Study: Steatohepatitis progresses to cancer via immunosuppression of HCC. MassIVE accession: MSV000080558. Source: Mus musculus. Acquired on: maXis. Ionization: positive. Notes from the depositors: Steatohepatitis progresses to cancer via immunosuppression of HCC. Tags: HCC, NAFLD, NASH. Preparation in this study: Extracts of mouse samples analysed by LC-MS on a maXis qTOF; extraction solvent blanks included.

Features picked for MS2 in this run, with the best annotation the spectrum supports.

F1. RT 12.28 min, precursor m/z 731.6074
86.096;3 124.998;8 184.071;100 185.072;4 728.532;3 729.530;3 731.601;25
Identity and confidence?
Fragments are those of a sphingomyelin. Mass fits SM 36:1;O2, C41H83N2O6P, as [M+H]+. Only the total of carbons and double bonds is known.
Fragment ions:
m/z 731.601 C41H84N2O6P+ (precursor)
m/z 184.071 C5H15NO4P+

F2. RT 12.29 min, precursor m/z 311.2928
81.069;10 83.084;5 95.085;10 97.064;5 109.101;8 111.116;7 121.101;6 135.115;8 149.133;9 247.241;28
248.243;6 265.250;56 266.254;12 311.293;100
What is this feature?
Ion C20H39O2+, likely [M+H]+ of C20H38O2; structure open. Likely class: Fatty Acyls. Confidence 0.96.
Fragment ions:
m/z 311.293 C20H39O2+ (precursor)
m/z 265.250 C18H33O+ (C2H6O lost)
m/z 247.241 C18H31+ (C2H8O2 lost)
m/z 135.115 C10H15+
m/z 121.101 C9H13+
m/z 111.116 C8H15+
m/z 109.101 C8H13+
m/z 97.064 C6H9O+
m/z 95.085 C7H11+
m/z 83.084 C6H11+
m/z 81.069 C6H9+

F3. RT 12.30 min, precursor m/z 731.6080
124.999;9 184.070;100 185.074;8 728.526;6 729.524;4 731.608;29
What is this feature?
Ion formula C41H84N2O6P+; adduct and structure open. Confidence 1.00.
Fragment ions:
m/z 184.070 C5H15NO4P+
m/z 124.999 C2H6O4P+

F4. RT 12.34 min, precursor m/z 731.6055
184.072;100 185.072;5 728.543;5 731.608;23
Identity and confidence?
sphingomyelin; SM 36:1;O2; C41H83N2O6P; [M+H]+. Sum composition; the individual chains are not resolved.
Fragment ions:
m/z 184.072 C5H15NO4P+

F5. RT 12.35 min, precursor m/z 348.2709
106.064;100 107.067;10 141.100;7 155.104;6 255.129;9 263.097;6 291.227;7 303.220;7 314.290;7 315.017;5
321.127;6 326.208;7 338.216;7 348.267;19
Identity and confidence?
No confident match or formula.

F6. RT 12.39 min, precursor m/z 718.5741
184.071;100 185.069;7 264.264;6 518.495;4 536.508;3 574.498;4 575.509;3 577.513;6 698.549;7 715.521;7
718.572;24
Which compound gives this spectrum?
[M+H]+ of PC O-32:1, C40H80NO7P (rule-based lipid annotation). Only the total of carbons and double bonds is known.
Fragment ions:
m/z 718.572 C40H81NO7P+ (precursor)
m/z 577.513 C37H69O4+
m/z 264.264 C18H34N+
m/z 184.071 C5H15NO4P+

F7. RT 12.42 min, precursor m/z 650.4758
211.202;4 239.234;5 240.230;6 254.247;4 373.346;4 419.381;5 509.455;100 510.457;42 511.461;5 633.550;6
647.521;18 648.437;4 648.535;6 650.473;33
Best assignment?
PE 29:0, C34H68NO8P, [M+H]+; phosphatidylethanolamine by its class-specific fragments. Sum composition; the individual chains are not resolved.
Fragment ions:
m/z 650.473 C34H69NO8P+ (precursor)
m/z 509.455 C32H61O4+
m/z 419.381 C28H51O2+
m/z 254.247 C16H32NO+
m/z 240.230 C15H30NO+
m/z 239.234 C16H31O+

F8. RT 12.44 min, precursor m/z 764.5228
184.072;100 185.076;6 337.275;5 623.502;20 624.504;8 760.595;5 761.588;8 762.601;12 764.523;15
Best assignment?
Ion formula C43H75NO8P+; adduct and structure open. Likely class: Glycerophospholipids. Confidence 0.99.
Fragment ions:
m/z 764.523 C43H75NO8P+ (precursor)
m/z 623.502 C41H67O4+
m/z 184.072 C5H15NO4P+

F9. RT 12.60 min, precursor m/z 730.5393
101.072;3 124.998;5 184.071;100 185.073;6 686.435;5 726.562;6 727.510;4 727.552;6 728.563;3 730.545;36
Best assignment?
Fragments are those of a phosphatidylcholine. Mass fits PC 32:2, C40H76NO8P, as [M+H]+.
Fragment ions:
m/z 184.071 C5H15NO4P+
m/z 124.998 C2H6O4P+

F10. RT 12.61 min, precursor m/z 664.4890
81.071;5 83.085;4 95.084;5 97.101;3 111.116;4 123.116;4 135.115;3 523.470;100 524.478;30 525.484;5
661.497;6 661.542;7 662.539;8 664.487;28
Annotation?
Lipid: PE 30:0 (C35H70NO8P, [M+H]+). Only the total of carbons and double bonds is known.
Fragment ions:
m/z 664.487 C35H71NO8P+ (precursor)
m/z 523.470 C33H63O4+
m/z 111.116 C8H15+
m/z 95.084 C7H11+

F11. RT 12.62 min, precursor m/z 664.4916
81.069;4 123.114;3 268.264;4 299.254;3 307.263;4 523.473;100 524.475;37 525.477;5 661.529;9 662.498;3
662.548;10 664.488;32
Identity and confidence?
Lipid: PE 30:0 (C35H70NO8P, [M+H]+). Sum composition; the individual chains are not resolved.

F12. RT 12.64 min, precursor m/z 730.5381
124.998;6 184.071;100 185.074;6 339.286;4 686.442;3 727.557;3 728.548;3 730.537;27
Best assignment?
Fragments are those of a phosphatidylcholine. Mass fits PC 32:2, C40H76NO8P, as [M+H]+.
Fragment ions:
m/z 730.537 C40H77NO8P+ (precursor)
m/z 339.286 C21H39O3+
m/z 184.071 C5H15NO4P+
m/z 124.998 C2H6O4P+

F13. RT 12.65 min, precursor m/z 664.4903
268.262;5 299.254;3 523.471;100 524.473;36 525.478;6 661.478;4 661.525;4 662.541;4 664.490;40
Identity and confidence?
phosphatidylethanolamine; PE 30:0; C35H70NO8P; [M+H]+.
Fragment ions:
m/z 664.490 C35H71NO8P+ (precursor)
m/z 523.471 C33H63O4+
m/z 268.262 C17H34NO+

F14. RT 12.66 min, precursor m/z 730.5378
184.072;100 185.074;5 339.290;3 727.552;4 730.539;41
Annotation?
PC 32:2, C40H76NO8P, [M+H]+; phosphatidylcholine by its class-specific fragments.
Fragment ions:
m/z 730.539 C40H77NO8P+ (precursor)
m/z 184.072 C5H15NO4P+

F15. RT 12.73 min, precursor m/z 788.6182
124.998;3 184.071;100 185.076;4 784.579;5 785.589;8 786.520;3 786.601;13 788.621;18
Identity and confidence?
Ion C44H87NO8P+, likely [M+H]+ of C44H86NO8P; structure open. Likely class: Glycerophospholipids. Confidence 0.95.
Fragment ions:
m/z 184.071 C5H15NO4P+

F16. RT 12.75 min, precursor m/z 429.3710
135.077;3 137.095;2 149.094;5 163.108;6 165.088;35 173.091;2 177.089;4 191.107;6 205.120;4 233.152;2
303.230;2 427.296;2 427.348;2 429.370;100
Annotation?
Ion formula C29H49O2+; adduct and structure open. Likely class: Prenol lipids. Confidence 0.98.
Fragment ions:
m/z 429.370 C29H49O2+ (precursor)
m/z 303.230 C20H31O2+
m/z 233.152 C15H21O2+
m/z 205.120 C13H17O2+
m/z 177.089 C11H13O2+
m/z 165.088 C10H13O2+
m/z 149.094 C10H13O+
m/z 137.095 C9H13O+
Candidates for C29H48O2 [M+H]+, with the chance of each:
Cc1c(C)c2c(c(C)c1O)CCC(C)(C=CCC(C)CCCC(C)CCCC(C)C)O2 0.26
not listed 0.74

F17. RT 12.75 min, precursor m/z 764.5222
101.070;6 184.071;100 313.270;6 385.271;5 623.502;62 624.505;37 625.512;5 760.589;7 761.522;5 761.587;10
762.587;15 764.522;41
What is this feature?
Ion formula C43H75NO8P+; adduct and structure open. Likely class: Glycerophospholipids. Confidence 0.99.
Fragment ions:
m/z 764.522 C43H75NO8P+ (precursor)
m/z 625.512 C41H69O4+
m/z 624.505 C37H71NO4P+
m/z 623.502 C41H67O4+
m/z 313.270 C19H37O3+
m/z 184.071 C5H15NO4P+

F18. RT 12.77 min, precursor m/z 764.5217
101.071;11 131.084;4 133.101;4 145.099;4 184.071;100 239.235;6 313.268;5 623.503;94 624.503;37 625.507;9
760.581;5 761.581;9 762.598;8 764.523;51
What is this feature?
Ion formula C43H75NO8P+; adduct and structure open. Likely class: Glycerophospholipids. Confidence 0.99.
Fragment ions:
m/z 764.523 C43H75NO8P+ (precursor)
m/z 624.503 C37H71NO4P+
m/z 623.503 C41H67O4+
m/z 313.268 C19H37O3+
m/z 239.235 C16H31O+
m/z 184.071 C5H15NO4P+
m/z 131.084 C10H11+

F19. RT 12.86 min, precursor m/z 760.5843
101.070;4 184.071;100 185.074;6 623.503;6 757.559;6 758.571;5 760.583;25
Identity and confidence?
phosphatidylcholine; PC 34:1; C42H82NO8P; [M+H]+.
Fragment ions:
m/z 760.583 C42H83NO8P+ (precursor)
m/z 623.503 C41H67O4+
m/z 184.071 C5H15NO4P+

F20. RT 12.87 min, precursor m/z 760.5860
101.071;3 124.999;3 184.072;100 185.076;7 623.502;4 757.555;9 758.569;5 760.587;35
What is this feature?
phosphatidylcholine; PC 34:1; C42H82NO8P; [M+H]+. Only the total of carbons and double bonds is known.
Fragment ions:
m/z 760.587 C42H83NO8P+ (precursor)
m/z 623.502 C41H67O4+
m/z 184.072 C5H15NO4P+

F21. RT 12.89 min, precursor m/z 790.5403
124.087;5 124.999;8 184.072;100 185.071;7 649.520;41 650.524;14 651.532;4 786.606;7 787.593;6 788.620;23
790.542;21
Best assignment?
Ion formula C45H77NO8P+; adduct and structure open. Likely class: Glycerophospholipids. Confidence 0.97.
Fragment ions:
m/z 651.532 C43H71O4+
m/z 184.072 C5H15NO4P+
m/z 124.999 C2H6O4P+

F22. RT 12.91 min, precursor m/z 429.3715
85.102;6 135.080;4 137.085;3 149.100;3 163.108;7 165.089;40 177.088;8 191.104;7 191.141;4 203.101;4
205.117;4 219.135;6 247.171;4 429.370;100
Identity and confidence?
Ion formula C29H49O2+; adduct and structure open. Confidence 0.96.
Fragment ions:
m/z 429.370 C29H49O2+ (precursor)
m/z 219.135 C14H19O2+
m/z 191.141 C13H19O+
m/z 191.104 C12H15O2+
m/z 177.088 C11H13O2+
m/z 165.089 C10H13O2+
m/z 135.080 C9H11O+

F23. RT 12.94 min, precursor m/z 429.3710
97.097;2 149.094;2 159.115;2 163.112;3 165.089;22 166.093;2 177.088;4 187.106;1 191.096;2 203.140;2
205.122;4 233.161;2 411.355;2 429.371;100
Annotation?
Ion formula C29H49O2+; adduct and structure open. Confidence 0.98.
Fragment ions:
m/z 429.371 C29H49O2+ (precursor)
m/z 411.355 C29H47O+ (H2O lost)
m/z 205.122 C13H17O2+
m/z 203.140 C14H19O+
m/z 177.088 C11H13O2+
m/z 165.089 C10H13O2+
m/z 163.112 C11H15O+
m/z 159.115 C12H15+
m/z 149.094 C10H13O+

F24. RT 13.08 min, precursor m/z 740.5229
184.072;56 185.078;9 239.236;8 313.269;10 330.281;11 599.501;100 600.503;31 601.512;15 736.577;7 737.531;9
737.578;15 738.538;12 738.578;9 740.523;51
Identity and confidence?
Ion formula C41H75NO8P+; adduct and structure open. Likely class: Glycerophospholipids. Confidence 1.00.
Fragment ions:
m/z 740.523 C41H75NO8P+ (precursor)
m/z 601.512 C39H69O4+
m/z 599.501 C39H67O4+
m/z 313.269 C19H37O3+
m/z 239.236 C16H31O+
m/z 185.078 C9H13O4+
m/z 184.072 C5H15NO4P+

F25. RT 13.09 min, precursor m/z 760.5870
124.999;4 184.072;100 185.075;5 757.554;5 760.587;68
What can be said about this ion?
Unassigned.

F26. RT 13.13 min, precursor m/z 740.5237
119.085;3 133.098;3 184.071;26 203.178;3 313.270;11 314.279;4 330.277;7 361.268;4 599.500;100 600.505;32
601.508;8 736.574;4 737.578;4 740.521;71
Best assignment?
Ion formula C41H75NO8P+; adduct and structure open. Likely class: Glycerophospholipids. Confidence 0.98.
Fragment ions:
m/z 740.521 C41H75NO8P+ (precursor)
m/z 599.500 C39H67O4+
m/z 361.268 C23H37O3+
m/z 330.277 C22H36NO+
m/z 314.279 C22H36N+
m/z 313.270 C19H37O3+
m/z 184.071 C5H15NO4P+

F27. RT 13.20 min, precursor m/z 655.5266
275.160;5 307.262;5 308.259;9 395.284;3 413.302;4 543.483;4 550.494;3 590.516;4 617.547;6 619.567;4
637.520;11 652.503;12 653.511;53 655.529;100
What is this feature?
Unassigned.

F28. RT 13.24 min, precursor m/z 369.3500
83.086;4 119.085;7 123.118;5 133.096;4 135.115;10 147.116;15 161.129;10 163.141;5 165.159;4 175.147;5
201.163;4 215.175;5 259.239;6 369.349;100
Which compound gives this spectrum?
Ion formula C27H45+; adduct and structure open. Likely class: Steroids and steroid derivatives. Confidence 0.97.
Fragment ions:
m/z 369.349 C27H45+ (precursor)
m/z 259.239 C19H31+
m/z 215.175 C16H23+
m/z 201.163 C15H21+
m/z 175.147 C13H19+
m/z 147.116 C11H15+
m/z 135.115 C10H15+
m/z 119.085 C9H11+
m/z 83.086 C6H11+
Candidates, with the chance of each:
Cholesterol, CC(C)CCCC(C)C1CCC2C3CC=C4CC(O)CCC4(C)C3CCC12C as [M+H-H2O]+ 0.19
CC(C)CCCC(C)C1CCC2C3C=CC4=CCCCC4(C)C3CCC12C as [M+H]+ 0.06
not listed 0.75

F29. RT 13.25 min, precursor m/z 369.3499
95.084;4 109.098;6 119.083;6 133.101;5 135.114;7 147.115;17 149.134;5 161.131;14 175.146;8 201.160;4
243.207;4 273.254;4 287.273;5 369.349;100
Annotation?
Ion formula C27H45+; adduct and structure open. Likely class: Steroids and steroid derivatives. Confidence 1.00.
Fragment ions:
m/z 369.349 C27H45+ (precursor)
m/z 287.273 C21H35+ (C6H10 lost)
m/z 273.254 C20H33+ (C7H12 lost)
m/z 243.207 C18H27+
m/z 201.160 C15H21+
m/z 175.146 C13H19+
m/z 161.131 C12H17+
m/z 147.115 C11H15+
m/z 135.114 C10H15+
m/z 133.101 C10H13+
m/z 119.083 C9H11+
m/z 95.084 C7H11+

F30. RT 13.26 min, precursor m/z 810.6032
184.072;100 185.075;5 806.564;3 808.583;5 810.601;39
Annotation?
Ion C46H85NO8P+, likely [M+H]+ of C46H84NO8P; structure open. Likely class: Glycerophospholipids. Confidence 0.96.
Fragment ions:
m/z 810.601 C46H85NO8P+ (precursor)
m/z 184.072 C5H15NO4P+

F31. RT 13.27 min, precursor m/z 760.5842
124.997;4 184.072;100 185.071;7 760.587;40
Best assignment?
phosphatidylcholine; PC 34:1; C42H82NO8P; [M+H]+. Sum composition; the individual chains are not resolved.
Fragment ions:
m/z 760.587 C42H83NO8P+ (precursor)
m/z 184.072 C5H15NO4P+

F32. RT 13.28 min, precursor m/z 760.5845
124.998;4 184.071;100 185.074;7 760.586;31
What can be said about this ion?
Lipid: PC 34:1 (C42H82NO8P, [M+H]+). Sum composition; the individual chains are not resolved.
Fragment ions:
m/z 760.586 C42H83NO8P+ (precursor)
m/z 184.071 C5H15NO4P+

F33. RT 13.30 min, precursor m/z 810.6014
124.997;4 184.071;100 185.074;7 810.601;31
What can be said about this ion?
PC 38:4, C46H84NO8P, [M+H]+; phosphatidylcholine by its class-specific fragments. Only the total of carbons and double bonds is known.
Fragment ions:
m/z 810.601 C46H85NO8P+ (precursor)
m/z 184.071 C5H15NO4P+
m/z 124.997 C2H6O4P+
